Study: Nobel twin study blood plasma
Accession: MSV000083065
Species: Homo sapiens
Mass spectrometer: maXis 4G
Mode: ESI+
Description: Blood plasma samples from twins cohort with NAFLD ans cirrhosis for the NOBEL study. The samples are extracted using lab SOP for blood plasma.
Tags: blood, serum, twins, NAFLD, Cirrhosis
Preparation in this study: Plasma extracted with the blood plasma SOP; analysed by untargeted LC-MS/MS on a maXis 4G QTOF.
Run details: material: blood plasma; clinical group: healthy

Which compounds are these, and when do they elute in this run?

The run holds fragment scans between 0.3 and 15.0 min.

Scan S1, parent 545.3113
LARGE at m/z 83.0493 [C5H7O+] / 107.0517 / 149.0594 [C9H9O2+] / 163.1123 [C11H15O+] / 267.1243 [C14H19O5+] / 323.1855 [C18H27O5+] / 415.1812 / 433.1859 [C23H29O8+] / 527.2947 / 528.3029.
Scan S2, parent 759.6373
LARGE at m/z 184.0743 [C5H15NO4P+] / 759.6375 [C43H88N2O6P+ (precursor)].
SMALL at m/z 124.9994 / 185.0765 / 757.6288.
Scan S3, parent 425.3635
LARGE at m/z 81.0704 [C6H9+] / 343.1959 / 389.3442 [C26H45O2+ (2 H2O lost)] / 390.3450 / 407.3513 [C26H47O3+ (H2O lost)] / 408.3554.
SMALL at m/z 184.0715 / 185.0714 / 367.1957 / 372.3456.
Scan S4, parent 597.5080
LARGE at m/z 81.0711 [C6H9+] / 97.1017 [C7H13+] / 111.1170 [C8H15+] / 299.2594 [C18H35O3+] / 405.3757 [C27H49O2+] / 561.4875 [C36H65O4+ (2 H2O lost)] / 577.4811 / 578.4850 / 579.4973 [C36H67O5+ (H2O lost)] / 580.4998.
Scan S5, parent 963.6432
LARGE at m/z 310.3108 [C20H40NO+] / 341.3065 [C21H41O3+] / 482.3246 [C23H49NO7P+] / 483.3230.
SMALL at m/z 184.0739 [C5H15NO4P+] / 216.0641 / 342.3080 / 421.2764 / 464.3147 / 524.3676.
Scan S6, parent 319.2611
LARGE at m/z 83.0859 [C6H11+] / 95.0868 / 97.1014 [C7H13+] / 109.0998 / 139.1134 / 155.1454 / 263.2390 [C18H31O+ (CH5NaO lost)] / 281.2540 / 299.2553 / 319.2628 [C19H36NaO2+ (precursor)].
Scan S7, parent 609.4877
LARGE at m/z 95.0860 [C7H11+] / 117.0719 / 121.1010 [C9H13+] / 131.0861 [C10H11+] / 207.1379 [C13H19O2+] / 221.1556 / 287.2363 [C20H31O+] / 305.2492 [C20H33O2+] / 306.2516 / 609.4880 [C40H65O4+ (precursor)].

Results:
S1 (545.3113): Composition C31H45O8+; not identified further. Retention 9.9 min.
Candidates for C31H44O8 [M+H]+, with the chance of each: CC(C)(C)c1cc(CCC(=O)OCC(CO)(CO)COC(=O)CCc2ccc(O)c(C(C)(C)C)c2)ccc1O, p=22% | something else, p=78%
S2 (759.6373): Level 3: SM 38:1;O2 | C43H87N2O6P | [M+H]+. Retention 12.8 min.
S3 (425.3635): Composition C26H49O4+; not identified further. Retention 9.1 min.
S4 (597.5080): Best ion formula, uncertain: C36H69O6+. Retention 11.4 min.
S5 (963.6432): Composition C46H97N2O14P2+; not identified further. Retention 8.1 min.
S6 (319.2611): Composition C19H36NaO2+; not identified further. This ion alone may not settle the call. Retention 11.8 min.
S7 (609.4877): Composition C40H65O4+; not identified further. Retention 9.5 min.
